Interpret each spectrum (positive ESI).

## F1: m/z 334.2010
93.0701 / 82 C7H9+
95.0857 / 69 C7H11+
105.0697 / 85 C8H9+
107.0859 / 69 C8H11+
109.1012 / 54 C8H13+
119.0858 / 77 C9H11+
121.0647 / 78 C8H9O+
121.1012 / 61 C9H13+
123.0804 / 58 C8H11O+
149.0961 / 51 C10H13O+ (C9H15NO3 lost)
151.0751 / 97 C9H11O2+ (C10H17NO2 lost)
157.1012 / 53 C12H13+ (C7H15NO4 lost)
197.1332 / 63 C15H17+ (C4H11NO4 lost)
215.1431 / 55 C15H19O+ (C4H9NO3 lost)
225.1285 / 129 C16H17O+ (C3H11NO3 lost)
243.1383 / 260 C16H19O2+ (C3H9NO2 lost)
253.1604 / 63
271.1336 / 118 C17H19O3+ (C2H9NO lost)
271.1709 / 67
281.1528 / 63
288.1659 / 52
289.1435 / 232 C17H21O4+ (C2H7N lost)
299.1645 / 151 C19H23O3+ (H2O + NH3 lost)
316.1586 / 88
316.1927 / 248
317.1386 / 111
317.1752 / 169 C19H25O4+ (NH3 lost)
334.2026 / 999 C19H28NO4+ precursor
Call: Ion formula C19H28NO4+; adduct and structure open. Retention 8.0 min.

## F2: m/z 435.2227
81.0702 / 20
85.0651 / 19
93.0700 / 19
95.0857 / 26
99.0441 / 19
107.0857 / 25
109.0647 / 21
115.0755 / 999 C6H11O2+
119.0858 / 20
129.0184 / 231 C5H5O4+
133.1016 / 21
135.0806 / 22
139.0026 / 43
145.1011 / 21
149.0960 / 21
157.0135 / 128 C6H5O5+
157.1013 / 25
165.0912 / 22
183.0656 / 77 C9H11O4+
185.0812 / 108 C9H13O4+
211.0600 / 24
213.0749 / 20
217.0342 / 26
257.1362 / 31
285.1479 / 30
331.1550 / 31
399.1811 / 19
417.1862 / 83
Call: Likely formula C20H34O10 ([M+H]+, ion C20H35O10+). Likely class: Carboxylic acids and derivatives. Retention 8.1 min.

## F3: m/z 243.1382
81.0701 / 454 C6H9+ (C10H10O2 lost)
93.0700 / 896 C7H9+ (C9H10O2 lost)
95.0856 / 479 C7H11+ (C9H8O2 lost)
105.0701 / 568 C8H9+ (C8H10O2 lost)
107.0857 / 423 C8H11+ (C8H8O2 lost)
109.0650 / 277 C7H9O+ (C9H10O lost)
109.1013 / 309 C8H13+ (C8H6O2 lost)
119.0493 / 942 C8H7O+ (C8H12O lost)
119.0856 / 300 C9H11+ (C7H8O2 lost)
123.0805 / 389 C8H11O+ (C8H8O lost)
133.1014 / 248 C10H13+ (C6H6O2 lost)
150.0633 / 270
151.0756 / 267 C9H11O2+ (C7H8 lost)
155.0856 / 428 C12H11+ (C4H8O2 lost)
161.1328 / 449 C12H17+ (C4H2O2 lost)
165.1272 / 286
169.1012 / 282 C13H13+ (C3H6O2 lost)
169.1226 / 545
171.1168 / 238 C13H15+ (C3H4O2 lost)
179.1431 / 377
193.1224 / 284 C12H17O2+ (C4H2 lost)
197.1327 / 834 C15H17+ (CH2O2 lost)
207.1171 / 292 C16H15+ (2 H2O lost)
207.1383 / 305
215.1433 / 579 C15H19O+ (CO lost)
225.1277 / 617 C16H17O+ (H2O lost)
225.1491 / 405
243.1383 / 999 C16H19O2+ precursor
Call: Ion formula C16H19O2+; adduct and structure open. Retention 7.9 min.

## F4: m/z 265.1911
81.0702 / 37 C6H9+ (C9H16N2O2 lost)
83.0858 / 207 C6H11+ (C9H14N2O2 lost)
93.0701 / 35
95.0855 / 40 C7H11+ (C8H14N2O2 lost)
101.0347 / 919 C3H5N2O2+ (C12H20 lost)
105.0700 / 33
107.0857 / 42 C8H11+ (C7H14N2O2 lost)
109.1015 / 32
119.0857 / 53 C9H11+ (C6H14N2O2 lost)
121.1012 / 37 C9H13+ (C6H12N2O2 lost)
123.0805 / 31
131.0858 / 39 C10H11+ (C5H14N2O2 lost)
133.1014 / 37 C10H13+ (C5H12N2O2 lost)
135.0804 / 34
145.1015 / 61 C11H13+ (C4H12N2O2 lost)
159.1171 / 63 C12H15+ (C3H10N2O2 lost)
173.0967 / 32
173.1325 / 36
183.1131 / 770 C9H15N2O2+ (C6H10 lost)
187.1120 / 46 C13H15O+ (C2H10N2O lost)
191.1068 / 50 C12H15O2+ (C3H10N2 lost)
201.1277 / 37 C14H17O+ (CH8N2O lost)
205.1226 / 74 C13H17O2+ (C2H8N2 lost)
219.1382 / 58 C14H19O2+ (CH6N2 lost)
233.1176 / 41
247.1338 / 67
247.1703 / 110
265.1920 / 999 C15H25N2O2+ precursor
Call: Ion formula C15H25N2O2+; adduct and structure open. Retention 8.2 min.

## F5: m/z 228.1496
81.0702 / 37 C6H9+ (C8H9N3 lost)
83.0494 / 32
83.0859 / 34 C6H11+ (C8H7N3 lost)
95.0856 / 63 C7H11+ (C7H7N3 lost)
97.1012 / 26 C7H13+ (C7H5N3 lost)
100.1124 / 56 C6H14N+ (C8H4N2 lost)
101.1157 / 47
105.0702 / 17 C8H9+ (C6H9N3 lost)
109.1013 / 55 C8H13+ (C6H5N3 lost)
111.0809 / 15
119.0859 / 18 C9H11+ (C5H7N3 lost)
122.1047 / 18
129.0701 / 130 C10H9+ (C4H9N3 lost)
133.1013 / 20 C10H13+ (C4H5N3 lost)
134.1049 / 17
137.0962 / 18
147.1172 / 17 C11H15+ (C3H3N3 lost)
150.1009 / 20
167.0856 / 15 C13H11+ (CH7N3 lost)
175.1486 / 41
184.1124 / 241 C13H14N+ (CH4N2 lost)
193.1229 / 22
193.1588 / 16
196.0763 / 20
196.1050 / 17
210.1683 / 35
211.1232 / 45 C14H15N2+ (NH3 lost)
228.1500 / 999 C14H18N3+ precursor
Call: Best ion formula, uncertain: C14H18N3+. Retention 8.0 min.

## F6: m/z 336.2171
81.0701 / 100 C6H9+
85.1013 / 167 C6H13+
89.0599 / 999
105.0700 / 110 C8H9+
133.0861 / 295
143.0857 / 105 C11H11+ (C8H19NO4 lost)
151.0967 / 694 C6H15O4+ (C13H15N lost)
171.1171 / 130 C13H15+ (C6H15NO4 lost)
185.1327 / 127 C14H17+ (C5H13NO4 lost)
195.1170 / 107
199.1120 / 143
213.1276 / 261
223.1121 / 107 C16H15O+ (C3H15NO3 lost)
241.1226 / 384 C16H17O2+ (C3H13NO2 lost)
245.1541 / 135 C16H21O2+ (C3H9NO2 lost)
255.1383 / 99 C17H19O2+ (C2H11NO2 lost)
259.1333 / 161 C16H19O3+ (C3H11NO lost)
269.1178 / 157
273.1490 / 220 C17H21O3+ (C2H9NO lost)
287.1284 / 177
291.1594 / 173 C17H23O4+ (C2H7N lost)
301.1440 / 190
301.1801 / 153 C19H25O3+ (H2O + NH3 lost)
318.2116 / 97
319.1544 / 283
319.1911 / 190 C19H27O4+ (NH3 lost)
319.2845 / 216
336.2185 / 445 C19H30NO4+ precursor
Call: Likely formula C19H26O4 ([M+NH4]+, ion C19H30NO4+). Retention 8.3 min.

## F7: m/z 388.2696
81.0701 / 230 C6H9+
93.0699 / 187 C7H9+
95.0856 / 231 C7H11+
99.0441 / 145 C5H7O2+
105.0701 / 184 C8H9+
107.0854 / 285 C8H11+
109.0649 / 200 C7H9O+
109.1013 / 480 C8H13+
111.0442 / 245 C6H7O2+
111.1169 / 212 C8H15+
115.0756 / 146 C6H11O2+
119.0857 / 195 C9H11+
121.1013 / 223 C9H13+
125.0961 / 453 C8H13O+
127.1115 / 176 C8H15O+
133.1012 / 188 C10H13+
135.0807 / 226 C9H11O+
137.0966 / 387 C9H13O+
153.0912 / 999 C9H13O2+
155.1069 / 857 C9H15O2+
165.0910 / 161 C10H13O2+
171.1018 / 334 C9H15O3+
229.1224 / 169
269.1754 / 373 C15H25O4+ (C5H13NO2 lost)
275.1645 / 152 C17H23O3+ (C3H15NO3 lost)
321.1710 / 224
371.1863 / 281
388.2730 / 330 C20H38NO6+ precursor
Call: Likely formula C20H34O6 ([M+NH4]+, ion C20H38NO6+). Retention 8.3 min.

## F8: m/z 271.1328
81.0701 / 173 C6H9+ (C11H10O3 lost)
83.0858 / 103 C6H11+ (C11H8O3 lost)
91.0543 / 121 C7H7+ (C10H12O3 lost)
93.0700 / 999 C7H9+ (C10H10O3 lost)
95.0856 / 129 C7H11+ (C10H8O3 lost)
105.0700 / 344 C8H9+ (C9H10O3 lost)
107.0856 / 255 C8H11+ (C9H8O3 lost)
109.0649 / 84 C7H9O+ (C10H10O2 lost)
109.1013 / 148 C8H13+ (C9H6O3 lost)
119.0856 / 91 C9H11+ (C8H8O3 lost)
121.0649 / 262 C8H9O+ (C9H10O2 lost)
121.1013 / 91 C9H13+ (C8H6O3 lost)
123.0804 / 107 C8H11O+ (C9H8O2 lost)
137.0962 / 92 C9H13O+ (C8H6O2 lost)
143.0858 / 112 C11H11+ (C6H8O3 lost)
147.0440 / 102 C9H7O2+ (C8H12O lost)
147.0806 / 129 C10H11O+ (C7H8O2 lost)
149.0599 / 124 C9H9O2+ (C8H10O lost)
149.1326 / 122
151.0755 / 178 C9H11O2+ (C8H8O lost)
155.0856 / 171 C12H11+ (C5H8O3 lost)
169.1012 / 96 C13H13+ (C4H6O3 lost)
181.1225 / 120
197.1326 / 193 C15H17+ (C2H2O3 lost)
207.1174 / 200 C16H15+ (CH2O2 + H2O lost)
215.1434 / 105 C15H19O+ (C2O2 lost)
225.1277 / 241 C16H17O+ (CH2O2 lost)
271.1337 / 138 C17H19O3+ precursor
Call: Ion formula C17H19O3+; adduct and structure open. Retention 7.9 min.

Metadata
Source given for the study: environmental samples
Instrument: Q Exactive
Study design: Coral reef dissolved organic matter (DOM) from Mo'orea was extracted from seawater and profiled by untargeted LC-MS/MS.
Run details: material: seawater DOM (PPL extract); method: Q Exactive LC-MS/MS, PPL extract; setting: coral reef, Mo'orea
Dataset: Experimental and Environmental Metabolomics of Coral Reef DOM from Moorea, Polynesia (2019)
